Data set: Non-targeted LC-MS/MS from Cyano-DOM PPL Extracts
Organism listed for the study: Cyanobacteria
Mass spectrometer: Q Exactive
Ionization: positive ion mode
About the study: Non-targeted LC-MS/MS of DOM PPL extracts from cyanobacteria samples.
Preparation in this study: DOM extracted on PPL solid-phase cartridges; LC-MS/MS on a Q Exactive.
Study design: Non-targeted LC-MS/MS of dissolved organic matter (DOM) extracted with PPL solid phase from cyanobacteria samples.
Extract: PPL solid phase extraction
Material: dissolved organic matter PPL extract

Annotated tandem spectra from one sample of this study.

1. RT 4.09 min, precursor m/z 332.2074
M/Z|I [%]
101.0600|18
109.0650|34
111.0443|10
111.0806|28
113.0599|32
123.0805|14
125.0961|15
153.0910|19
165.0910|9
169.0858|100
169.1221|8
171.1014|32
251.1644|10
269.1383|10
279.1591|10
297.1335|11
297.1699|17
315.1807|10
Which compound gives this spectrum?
The ion is C16H30NO6+.
Annotated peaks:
  101.0600 = C5H9O2+
  109.0650 = C7H9O+
  111.0443 = C6H7O2+
  111.0806 = C7H11O+
  113.0599 = C6H9O2+
  123.0805 = C8H11O+
  125.0961 = C8H13O+
  153.0910 = C9H13O2+
  165.0910 = C10H13O2+
  169.0858 = C9H13O3+
  169.1221 = C10H17O2+
  171.1014 = C9H15O3+
  251.1644 = C15H23O3+ (loss of CH7NO3)
  269.1383 = C14H21O5+ (loss of C2H9NO)
  279.1591 = C16H23O4+ (loss of 2 H2O + NH3)
  297.1699 = C16H25O5+ (loss of H2O + NH3)
  315.1807 = C16H27O6+ (loss of NH3)

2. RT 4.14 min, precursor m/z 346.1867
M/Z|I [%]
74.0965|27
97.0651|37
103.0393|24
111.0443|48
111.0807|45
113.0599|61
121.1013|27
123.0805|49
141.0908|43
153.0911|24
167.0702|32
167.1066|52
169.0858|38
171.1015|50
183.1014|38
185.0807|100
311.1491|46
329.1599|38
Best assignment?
The ion is C16H28NO7+.
Annotated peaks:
  97.0651 = C6H9O+
  103.0393 = C4H7O3+
  111.0443 = C6H7O2+
  111.0807 = C7H11O+
  113.0599 = C6H9O2+
  121.1013 = C9H13+
  123.0805 = C8H11O+
  141.0908 = C8H13O2+
  153.0911 = C9H13O2+
  167.0702 = C9H11O3+
  167.1066 = C10H15O2+
  169.0858 = C9H13O3+
  171.1015 = C9H15O3+
  183.1014 = C10H15O3+
  185.0807 = C9H13O4+
  311.1491 = C16H23O6+ (loss of H2O + NH3)
  329.1599 = C16H25O7+ (loss of NH3)

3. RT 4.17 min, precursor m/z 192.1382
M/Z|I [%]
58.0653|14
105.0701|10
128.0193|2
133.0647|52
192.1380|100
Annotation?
The ion is C12H18NO+.
Annotated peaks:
  58.0653 = C3H8N+
  105.0701 = C8H9+ (loss of C4H9NO)
  133.0647 = C9H9O+ (loss of C3H9N)
  192.1380 = C12H18NO+ precursor
Structure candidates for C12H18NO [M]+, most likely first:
  (4-acetylphenyl)methyl-trimethylazanium, CC(=O)c1ccc(C[N+](C)(C)C)cc1, p=30%
  not listed, p=70%

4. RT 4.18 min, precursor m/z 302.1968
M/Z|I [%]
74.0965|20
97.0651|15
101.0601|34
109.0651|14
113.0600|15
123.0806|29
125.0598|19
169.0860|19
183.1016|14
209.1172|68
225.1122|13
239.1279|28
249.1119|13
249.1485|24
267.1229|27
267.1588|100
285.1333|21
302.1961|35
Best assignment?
The ion is C15H28NO5+.
Annotated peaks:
  97.0651 = C6H9O+
  101.0601 = C5H9O2+
  109.0651 = C7H9O+
  113.0600 = C6H9O2+
  123.0806 = C8H11O+
  125.0598 = C7H9O2+
  169.0860 = C9H13O3+
  183.1016 = C10H15O3+
  209.1172 = C12H17O3+ (loss of C3H11NO2)
  225.1122 = C12H17O4+ (loss of C3H11NO)
  239.1279 = C13H19O4+ (loss of C2H9NO)
  249.1485 = C15H21O3+ (loss of 2 H2O + NH3)
  267.1588 = C15H23O4+ (loss of H2O + NH3)
  302.1961 = C15H28NO5+ precursor

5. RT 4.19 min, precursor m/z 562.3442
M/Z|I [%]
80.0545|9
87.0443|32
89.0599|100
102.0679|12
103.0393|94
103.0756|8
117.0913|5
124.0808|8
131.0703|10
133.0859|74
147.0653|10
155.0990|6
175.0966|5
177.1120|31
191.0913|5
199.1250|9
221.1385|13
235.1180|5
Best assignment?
Likely formula C24H48O13 ([M+NH4]+, ion C24H52NO13+). Class: Carboxylic acids and derivatives.
Annotated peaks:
  87.0443 = C4H7O2+
  89.0599 = C4H9O2+
  103.0393 = C4H7O3+
  103.0756 = C5H11O2+
  117.0913 = C6H13O2+
  131.0703 = C6H11O3+
  133.0859 = C6H13O3+
  147.0653 = C6H11O4+
  175.0966 = C8H15O4+
  177.1120 = C8H17O4+
  191.0913 = C8H15O5+
  221.1385 = C10H21O5+
  235.1180 = C10H19O6+
Structure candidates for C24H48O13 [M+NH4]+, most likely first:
  CCOC(=O)COCCOCCOCCOCCOCCOCCOCCOCCOCCOCCO (in silico), p=19%
  COC(=O)CCOCCOCCOCCOCCOCCOCCOCCOCCOCCOCCO, p=3%
  not listed, p=78%

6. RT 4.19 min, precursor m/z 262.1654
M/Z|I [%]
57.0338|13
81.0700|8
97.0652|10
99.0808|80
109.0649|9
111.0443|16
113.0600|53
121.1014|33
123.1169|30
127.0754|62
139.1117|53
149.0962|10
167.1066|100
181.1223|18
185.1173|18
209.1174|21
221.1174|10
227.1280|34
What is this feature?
Likely formula C12H20O5 ([M+NH4]+, ion C12H24NO5+).
Annotated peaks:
  57.0338 = C3H5O+
  81.0700 = C6H9+
  97.0652 = C6H9O+
  99.0808 = C6H11O+
  109.0649 = C7H9O+
  111.0443 = C6H7O2+
  113.0600 = C6H9O2+
  121.1014 = C9H13+
  123.1169 = C9H15+
  127.0754 = C7H11O2+
  139.1117 = C9H15O+
  149.0962 = C10H13O+
  167.1066 = C10H15O2+ (loss of C2H9NO3)
  181.1223 = C11H17O2+ (loss of CH7NO3)
  185.1173 = C10H17O3+ (loss of C2H7NO2)
  209.1174 = C12H17O3+ (loss of 2 H2O + NH3)
  227.1280 = C12H19O4+ (loss of H2O + NH3)

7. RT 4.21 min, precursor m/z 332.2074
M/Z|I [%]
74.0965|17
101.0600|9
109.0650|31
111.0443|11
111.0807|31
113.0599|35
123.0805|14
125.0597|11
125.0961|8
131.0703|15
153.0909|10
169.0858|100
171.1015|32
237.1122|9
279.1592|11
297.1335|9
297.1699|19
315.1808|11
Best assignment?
The ion is C16H30NO6+.
Annotated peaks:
  101.0600 = C5H9O2+
  109.0650 = C7H9O+
  111.0443 = C6H7O2+
  111.0807 = C7H11O+
  113.0599 = C6H9O2+
  123.0805 = C8H11O+
  125.0597 = C7H9O2+
  125.0961 = C8H13O+
  131.0703 = C6H11O3+
  153.0909 = C9H13O2+
  169.0858 = C9H13O3+
  171.1015 = C9H15O3+
  237.1122 = C13H17O4+ (loss of C3H13NO2)
  279.1592 = C16H23O4+ (loss of 2 H2O + NH3)
  297.1699 = C16H25O5+ (loss of H2O + NH3)
  315.1808 = C16H27O6+ (loss of NH3)

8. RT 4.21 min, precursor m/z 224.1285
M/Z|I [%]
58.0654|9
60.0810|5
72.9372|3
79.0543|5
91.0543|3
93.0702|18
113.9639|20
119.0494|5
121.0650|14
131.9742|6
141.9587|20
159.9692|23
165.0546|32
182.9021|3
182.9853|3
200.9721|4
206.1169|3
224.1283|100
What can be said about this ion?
The ion is C12H18NO3+.
Annotated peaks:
  58.0654 = C3H8N+
  60.0810 = C3H10N+
  79.0543 = C6H7+
  91.0543 = C7H7+
  93.0702 = C7H9+
  119.0494 = C8H7O+
  121.0650 = C8H9O+
  165.0546 = C9H9O3+ (loss of C3H9N)
  206.1169 = C12H16NO2+ (loss of H2O)
  224.1283 = C12H18NO3+ precursor

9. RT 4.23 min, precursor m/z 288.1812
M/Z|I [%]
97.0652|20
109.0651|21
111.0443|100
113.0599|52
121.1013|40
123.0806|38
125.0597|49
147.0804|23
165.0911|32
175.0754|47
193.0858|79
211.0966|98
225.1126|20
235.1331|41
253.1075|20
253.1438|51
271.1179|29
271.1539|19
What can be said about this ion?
Likely formula C14H22O5 ([M+NH4]+, ion C14H26NO5+).
Annotated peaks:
  97.0652 = C6H9O+
  109.0651 = C7H9O+
  111.0443 = C6H7O2+
  113.0599 = C6H9O2+
  121.1013 = C9H13+
  123.0806 = C8H11O+
  125.0597 = C7H9O2+
  147.0804 = C10H11O+
  175.0754 = C11H11O2+
  193.0858 = C11H13O3+ (loss of C3H13NO2)
  211.0966 = C11H15O4+ (loss of C3H11NO)
  225.1126 = C12H17O4+ (loss of C2H9NO)
  235.1331 = C14H19O3+ (loss of 2 H2O + NH3)
  253.1438 = C14H21O4+ (loss of H2O + NH3)
  271.1539 = C14H23O5+ (loss of NH3)

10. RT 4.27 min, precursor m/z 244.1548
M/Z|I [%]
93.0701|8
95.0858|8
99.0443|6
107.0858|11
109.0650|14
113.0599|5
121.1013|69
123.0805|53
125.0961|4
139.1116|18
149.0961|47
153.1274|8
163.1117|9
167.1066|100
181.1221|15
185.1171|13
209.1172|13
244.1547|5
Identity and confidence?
The ion is C12H22NO4+.
Annotated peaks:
  93.0701 = C7H9+
  95.0858 = C7H11+
  99.0443 = C5H7O2+
  107.0858 = C8H11+
  109.0650 = C7H9O+
  113.0599 = C6H9O2+
  121.1013 = C9H13+
  123.0805 = C8H11O+
  125.0961 = C8H13O+
  139.1116 = C9H15O+
  149.0961 = C10H13O+ (loss of C2H9NO3)
  153.1274 = C10H17O+ (loss of C2H5NO3)
  163.1117 = C11H15O+ (loss of CH7NO3)
  167.1066 = C10H15O2+ (loss of C2H7NO2)
  181.1221 = C11H17O2+ (loss of CH5NO2)
  185.1171 = C10H17O3+ (loss of C2H5NO)
  209.1172 = C12H17O3+ (loss of H2O + NH3)
  244.1547 = C12H22NO4+ precursor

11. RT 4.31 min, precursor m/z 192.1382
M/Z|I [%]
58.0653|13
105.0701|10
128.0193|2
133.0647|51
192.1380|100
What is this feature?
The ion is C12H18NO+.
Annotated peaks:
  58.0653 = C3H8N+
  105.0701 = C8H9+ (loss of C4H9NO)
  133.0647 = C9H9O+ (loss of C3H9N)
  192.1380 = C12H18NO+ precursor
Structure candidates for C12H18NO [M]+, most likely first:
  (4-acetylphenyl)methyl-trimethylazanium, CC(=O)c1ccc(C[N+](C)(C)C)cc1, p=30%
  not listed, p=70%

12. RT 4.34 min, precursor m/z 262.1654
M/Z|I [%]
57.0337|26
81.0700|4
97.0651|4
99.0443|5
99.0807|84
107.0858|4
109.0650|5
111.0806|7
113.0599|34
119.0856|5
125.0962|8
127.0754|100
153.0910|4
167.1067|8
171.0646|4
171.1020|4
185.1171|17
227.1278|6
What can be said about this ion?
Likely formula C12H20O5 ([M+NH4]+, ion C12H24NO5+).
Annotated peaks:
  57.0337 = C3H5O+
  99.0443 = C5H7O2+
  99.0807 = C6H11O+
  107.0858 = C8H11+
  109.0650 = C7H9O+
  111.0806 = C7H11O+
  113.0599 = C6H9O2+
  119.0856 = C9H11+
  125.0962 = C8H13O+
  127.0754 = C7H11O2+
  153.0910 = C9H13O2+
  167.1067 = C10H15O2+ (loss of C2H9NO3)
  171.1020 = C9H15O3+ (loss of C3H9NO2)
  185.1171 = C10H17O3+ (loss of C2H7NO2)
  227.1278 = C12H19O4+ (loss of H2O + NH3)

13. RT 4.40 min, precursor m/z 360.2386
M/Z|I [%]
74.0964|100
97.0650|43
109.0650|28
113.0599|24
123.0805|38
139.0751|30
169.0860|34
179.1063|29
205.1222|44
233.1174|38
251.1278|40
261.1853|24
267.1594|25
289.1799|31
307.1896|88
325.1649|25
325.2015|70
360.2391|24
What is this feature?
The ion is C18H34NO6+.
Annotated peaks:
  97.0650 = C6H9O+
  109.0650 = C7H9O+
  113.0599 = C6H9O2+
  123.0805 = C8H11O+
  139.0751 = C8H11O2+
  169.0860 = C9H13O3+
  179.1063 = C11H15O2+
  261.1853 = C17H25O2+ (loss of CH9NO4)
  267.1594 = C15H23O4+ (loss of C3H11NO2)
  289.1799 = C18H25O3+ (loss of H9NO3)
  307.1896 = C18H27O4+ (loss of 2 H2O + NH3)
  325.2015 = C18H29O5+ (loss of H2O + NH3)
  360.2391 = C18H34NO6+ precursor

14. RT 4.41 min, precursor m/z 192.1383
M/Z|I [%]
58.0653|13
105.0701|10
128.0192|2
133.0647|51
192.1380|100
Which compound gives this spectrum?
The ion is C12H18NO+.
Annotated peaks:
  58.0653 = C3H8N+
  105.0701 = C8H9+ (loss of C4H9NO)
  133.0647 = C9H9O+ (loss of C3H9N)
  192.1380 = C12H18NO+ precursor
Structure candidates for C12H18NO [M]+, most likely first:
  (4-acetylphenyl)methyl-trimethylazanium, CC(=O)c1ccc(C[N+](C)(C)C)cc1, p=30%
  not listed, p=70%

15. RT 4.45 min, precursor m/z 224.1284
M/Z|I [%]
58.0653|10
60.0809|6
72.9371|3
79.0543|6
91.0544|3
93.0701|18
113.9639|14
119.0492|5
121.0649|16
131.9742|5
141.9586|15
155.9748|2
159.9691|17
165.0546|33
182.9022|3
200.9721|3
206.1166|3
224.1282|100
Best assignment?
The ion is C12H18NO3+.
Annotated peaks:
  58.0653 = C3H8N+
  60.0809 = C3H10N+
  79.0543 = C6H7+
  91.0544 = C7H7+
  93.0701 = C7H9+
  119.0492 = C8H7O+
  121.0649 = C8H9O+
  165.0546 = C9H9O3+ (loss of C3H9N)
  206.1166 = C12H16NO2+ (loss of H2O)
  224.1282 = C12H18NO3+ precursor

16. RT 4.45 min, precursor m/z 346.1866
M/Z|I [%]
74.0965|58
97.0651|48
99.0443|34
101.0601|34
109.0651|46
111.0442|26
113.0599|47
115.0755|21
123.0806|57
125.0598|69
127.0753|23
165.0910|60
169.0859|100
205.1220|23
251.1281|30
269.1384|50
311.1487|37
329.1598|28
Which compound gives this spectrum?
The ion is C16H28NO7+.
Annotated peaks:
  97.0651 = C6H9O+
  99.0443 = C5H7O2+
  101.0601 = C5H9O2+
  109.0651 = C7H9O+
  111.0442 = C6H7O2+
  113.0599 = C6H9O2+
  115.0755 = C6H11O2+
  123.0806 = C8H11O+
  125.0598 = C7H9O2+
  127.0753 = C7H11O2+
  165.0910 = C10H13O2+
  169.0859 = C9H13O3+
  205.1220 = C13H17O2+
  251.1281 = C14H19O4+ (loss of C2H9NO3)
  269.1384 = C14H21O5+ (loss of C2H7NO2)
  311.1487 = C16H23O6+ (loss of H2O + NH3)
  329.1598 = C16H25O7+ (loss of NH3)

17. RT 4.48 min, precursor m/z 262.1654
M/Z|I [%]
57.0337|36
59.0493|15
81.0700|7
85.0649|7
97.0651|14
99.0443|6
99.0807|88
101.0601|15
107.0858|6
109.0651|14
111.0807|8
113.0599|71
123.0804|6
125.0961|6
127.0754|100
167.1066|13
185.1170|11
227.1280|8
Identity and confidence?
Likely formula C12H20O5 ([M+NH4]+, ion C12H24NO5+).
Annotated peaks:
  57.0337 = C3H5O+
  59.0493 = C3H7O+
  81.0700 = C6H9+
  85.0649 = C5H9O+
  97.0651 = C6H9O+
  99.0443 = C5H7O2+
  99.0807 = C6H11O+
  101.0601 = C5H9O2+
  107.0858 = C8H11+
  109.0651 = C7H9O+
  111.0807 = C7H11O+
  113.0599 = C6H9O2+
  123.0804 = C8H11O+
  125.0961 = C8H13O+
  127.0754 = C7H11O2+
  167.1066 = C10H15O2+ (loss of C2H9NO3)
  185.1170 = C10H17O3+ (loss of C2H7NO2)
  227.1280 = C12H19O4+ (loss of H2O + NH3)

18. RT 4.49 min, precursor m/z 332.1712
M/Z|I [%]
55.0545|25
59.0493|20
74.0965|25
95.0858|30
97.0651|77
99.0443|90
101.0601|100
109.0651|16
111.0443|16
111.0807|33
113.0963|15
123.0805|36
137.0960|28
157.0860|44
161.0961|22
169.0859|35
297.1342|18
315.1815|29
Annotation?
The ion is C15H26NO7+.
Annotated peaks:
  55.0545 = C4H7+
  59.0493 = C3H7O+
  95.0858 = C7H11+
  97.0651 = C6H9O+
  99.0443 = C5H7O2+
  101.0601 = C5H9O2+
  109.0651 = C7H9O+
  111.0443 = C6H7O2+
  111.0807 = C7H11O+
  113.0963 = C7H13O+
  123.0805 = C8H11O+
  137.0960 = C9H13O+
  157.0860 = C8H13O3+
  161.0961 = C11H13O+
  169.0859 = C9H13O3+
  297.1342 = C15H21O6+ (loss of H2O + NH3)

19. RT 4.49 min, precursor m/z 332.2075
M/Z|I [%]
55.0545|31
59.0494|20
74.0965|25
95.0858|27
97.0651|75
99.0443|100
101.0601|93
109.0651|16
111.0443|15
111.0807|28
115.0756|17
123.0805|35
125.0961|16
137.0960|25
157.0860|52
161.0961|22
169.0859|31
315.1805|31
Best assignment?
The ion is C16H30NO6+.
Annotated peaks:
  55.0545 = C4H7+
  59.0494 = C3H7O+
  95.0858 = C7H11+
  97.0651 = C6H9O+
  99.0443 = C5H7O2+
  101.0601 = C5H9O2+
  109.0651 = C7H9O+
  111.0443 = C6H7O2+
  111.0807 = C7H11O+
  115.0756 = C6H11O2+
  123.0805 = C8H11O+
  125.0961 = C8H13O+
  137.0960 = C9H13O+
  157.0860 = C8H13O3+
  161.0961 = C11H13O+
  169.0859 = C9H13O3+
  315.1805 = C16H27O6+ (loss of NH3)

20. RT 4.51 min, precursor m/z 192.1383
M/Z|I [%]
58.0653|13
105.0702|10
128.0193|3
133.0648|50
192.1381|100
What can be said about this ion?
The ion is C12H18NO+.
Annotated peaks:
  58.0653 = C3H8N+
  105.0702 = C8H9+ (loss of C4H9NO)
  133.0648 = C9H9O+ (loss of C3H9N)
  192.1381 = C12H18NO+ precursor
Structure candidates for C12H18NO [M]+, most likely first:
  (4-acetylphenyl)methyl-trimethylazanium, CC(=O)c1ccc(C[N+](C)(C)C)cc1, p=30%
  not listed, p=70%

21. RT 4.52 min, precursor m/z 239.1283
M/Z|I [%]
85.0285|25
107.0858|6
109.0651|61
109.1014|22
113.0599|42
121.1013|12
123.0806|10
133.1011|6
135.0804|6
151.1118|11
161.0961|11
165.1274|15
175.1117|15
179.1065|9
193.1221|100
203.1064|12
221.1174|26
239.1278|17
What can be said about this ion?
Likely formula C13H18O4 ([M+H]+, ion C13H19O4+).
Annotated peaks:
  85.0285 = C4H5O2+
  107.0858 = C8H11+
  109.0651 = C7H9O+
  109.1014 = C8H13+
  113.0599 = C6H9O2+
  121.1013 = C9H13+
  123.0806 = C8H11O+
  133.1011 = C10H13+
  135.0804 = C9H11O+
  151.1118 = C10H15O+ (loss of C3H4O3)
  161.0961 = C11H13O+ (loss of C2H6O3)
  165.1274 = C11H17O+ (loss of C2H2O3)
  175.1117 = C12H15O+ (loss of CH2O2 + H2O)
  179.1065 = C11H15O2+ (loss of C2H4O2)
  193.1221 = C12H17O2+ (loss of CH2O2)
  203.1064 = C13H15O2+ (loss of 2 H2O)
  221.1174 = C13H17O3+ (loss of H2O)
  239.1278 = C13H19O4+ precursor

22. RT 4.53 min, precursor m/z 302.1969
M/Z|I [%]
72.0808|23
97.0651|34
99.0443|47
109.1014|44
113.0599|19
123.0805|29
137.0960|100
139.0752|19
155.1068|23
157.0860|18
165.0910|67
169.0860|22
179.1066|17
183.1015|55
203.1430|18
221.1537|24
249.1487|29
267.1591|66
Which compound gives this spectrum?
The ion is C15H28NO5+.
Annotated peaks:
  97.0651 = C6H9O+
  99.0443 = C5H7O2+
  109.1014 = C8H13+
  113.0599 = C6H9O2+
  123.0805 = C8H11O+
  137.0960 = C9H13O+
  139.0752 = C8H11O2+
  155.1068 = C9H15O2+
  157.0860 = C8H13O3+
  165.0910 = C10H13O2+
  169.0860 = C9H13O3+
  183.1015 = C10H15O3+
  203.1430 = C14H19O+ (loss of CH9NO4)
  221.1537 = C14H21O2+ (loss of CH7NO3)
  249.1487 = C15H21O3+ (loss of 2 H2O + NH3)
  267.1591 = C15H23O4+ (loss of H2O + NH3)

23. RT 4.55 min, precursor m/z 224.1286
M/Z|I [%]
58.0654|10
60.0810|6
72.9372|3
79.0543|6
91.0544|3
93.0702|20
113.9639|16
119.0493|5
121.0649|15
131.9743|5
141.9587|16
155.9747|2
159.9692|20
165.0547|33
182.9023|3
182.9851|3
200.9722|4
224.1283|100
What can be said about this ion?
The ion is C12H18NO3+.
Annotated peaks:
  58.0654 = C3H8N+
  60.0810 = C3H10N+
  79.0543 = C6H7+
  91.0544 = C7H7+
  93.0702 = C7H9+
  119.0493 = C8H7O+
  121.0649 = C8H9O+
  165.0547 = C9H9O3+ (loss of C3H9N)
  224.1283 = C12H18NO3+ precursor

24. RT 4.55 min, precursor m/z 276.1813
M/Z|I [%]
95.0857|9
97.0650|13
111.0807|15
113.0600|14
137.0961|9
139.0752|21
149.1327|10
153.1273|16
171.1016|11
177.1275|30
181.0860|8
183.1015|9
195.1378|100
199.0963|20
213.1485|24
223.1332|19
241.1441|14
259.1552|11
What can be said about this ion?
The ion is C13H26NO5+.
Annotated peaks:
  95.0857 = C7H11+
  97.0650 = C6H9O+
  111.0807 = C7H11O+
  113.0600 = C6H9O2+
  137.0961 = C9H13O+
  139.0752 = C8H11O2+
  149.1327 = C11H17+
  153.1273 = C10H17O+
  171.1016 = C9H15O3+
  177.1275 = C12H17O+ (loss of CH9NO4)
  181.0860 = C10H13O3+ (loss of C3H13NO2)
  183.1015 = C10H15O3+ (loss of C3H11NO2)
  195.1378 = C12H19O2+ (loss of CH7NO3)
  199.0963 = C10H15O4+ (loss of C3H11NO)
  213.1485 = C12H21O3+ (loss of CH5NO2)
  223.1332 = C13H19O3+ (loss of 2 H2O + NH3)
  241.1441 = C13H21O4+ (loss of H2O + NH3)
  259.1552 = C13H23O5+ (loss of NH3)

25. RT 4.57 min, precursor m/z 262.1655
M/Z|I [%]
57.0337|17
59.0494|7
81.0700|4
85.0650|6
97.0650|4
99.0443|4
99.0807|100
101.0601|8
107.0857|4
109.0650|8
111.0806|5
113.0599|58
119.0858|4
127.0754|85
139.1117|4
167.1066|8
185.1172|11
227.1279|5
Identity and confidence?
Likely formula C12H20O5 ([M+NH4]+, ion C12H24NO5+).
Annotated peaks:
  57.0337 = C3H5O+
  59.0494 = C3H7O+
  81.0700 = C6H9+
  85.0650 = C5H9O+
  97.0650 = C6H9O+
  99.0807 = C6H11O+
  101.0601 = C5H9O2+
  107.0857 = C8H11+
  109.0650 = C7H9O+
  111.0806 = C7H11O+
  113.0599 = C6H9O2+
  127.0754 = C7H11O2+
  139.1117 = C9H15O+
  167.1066 = C10H15O2+ (loss of C2H9NO3)
  185.1172 = C10H17O3+ (loss of C2H7NO2)
  227.1279 = C12H19O4+ (loss of H2O + NH3)

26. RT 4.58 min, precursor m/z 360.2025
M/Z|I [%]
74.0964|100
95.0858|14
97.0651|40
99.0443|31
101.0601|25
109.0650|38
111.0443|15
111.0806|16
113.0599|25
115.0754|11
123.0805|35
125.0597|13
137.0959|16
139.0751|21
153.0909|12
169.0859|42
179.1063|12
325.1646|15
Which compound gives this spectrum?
The ion is C17H30NO7+.
Annotated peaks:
  95.0858 = C7H11+
  97.0651 = C6H9O+
  99.0443 = C5H7O2+
  101.0601 = C5H9O2+
  109.0650 = C7H9O+
  111.0443 = C6H7O2+
  111.0806 = C7H11O+
  113.0599 = C6H9O2+
  115.0754 = C6H11O2+
  123.0805 = C8H11O+
  125.0597 = C7H9O2+
  137.0959 = C9H13O+
  139.0751 = C8H11O2+
  153.0909 = C9H13O2+
  169.0859 = C9H13O3+
  179.1063 = C11H15O2+
  325.1646 = C17H25O6+ (loss of H2O + NH3)

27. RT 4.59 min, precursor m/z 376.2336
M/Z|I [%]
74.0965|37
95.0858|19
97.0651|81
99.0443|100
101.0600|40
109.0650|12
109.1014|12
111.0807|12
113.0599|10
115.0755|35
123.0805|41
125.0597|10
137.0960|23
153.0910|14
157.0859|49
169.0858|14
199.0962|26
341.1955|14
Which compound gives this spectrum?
The ion is C18H34NO7+.
Annotated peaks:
  95.0858 = C7H11+
  97.0651 = C6H9O+
  99.0443 = C5H7O2+
  101.0600 = C5H9O2+
  109.0650 = C7H9O+
  109.1014 = C8H13+
  111.0807 = C7H11O+
  113.0599 = C6H9O2+
  115.0755 = C6H11O2+
  123.0805 = C8H11O+
  125.0597 = C7H9O2+
  137.0960 = C9H13O+
  153.0910 = C9H13O2+
  157.0859 = C8H13O3+
  169.0858 = C9H13O3+
  199.0962 = C10H15O4+
  341.1955 = C18H29O6+ (loss of H2O + NH3)

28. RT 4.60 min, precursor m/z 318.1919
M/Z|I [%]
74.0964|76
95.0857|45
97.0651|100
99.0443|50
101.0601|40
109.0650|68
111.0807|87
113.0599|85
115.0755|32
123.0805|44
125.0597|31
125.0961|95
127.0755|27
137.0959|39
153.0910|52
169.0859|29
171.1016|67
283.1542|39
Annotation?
Tentative composition C15H28NO6+.
Annotated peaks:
  95.0857 = C7H11+
  97.0651 = C6H9O+
  99.0443 = C5H7O2+
  101.0601 = C5H9O2+
  109.0650 = C7H9O+
  111.0807 = C7H11O+
  113.0599 = C6H9O2+
  115.0755 = C6H11O2+
  123.0805 = C8H11O+
  125.0597 = C7H9O2+
  125.0961 = C8H13O+
  127.0755 = C7H11O2+
  137.0959 = C9H13O+
  153.0910 = C9H13O2+
  169.0859 = C9H13O3+
  171.1016 = C9H15O3+
  283.1542 = C15H23O5+ (loss of H2O + NH3)

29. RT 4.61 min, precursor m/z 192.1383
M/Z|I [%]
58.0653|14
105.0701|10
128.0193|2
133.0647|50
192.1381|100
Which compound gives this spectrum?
The ion is C12H18NO+.
Annotated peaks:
  58.0653 = C3H8N+
  105.0701 = C8H9+ (loss of C4H9NO)
  133.0647 = C9H9O+ (loss of C3H9N)
  192.1381 = C12H18NO+ precursor
Structure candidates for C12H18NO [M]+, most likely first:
  (4-acetylphenyl)methyl-trimethylazanium, CC(=O)c1ccc(C[N+](C)(C)C)cc1, p=30%
  not listed, p=70%
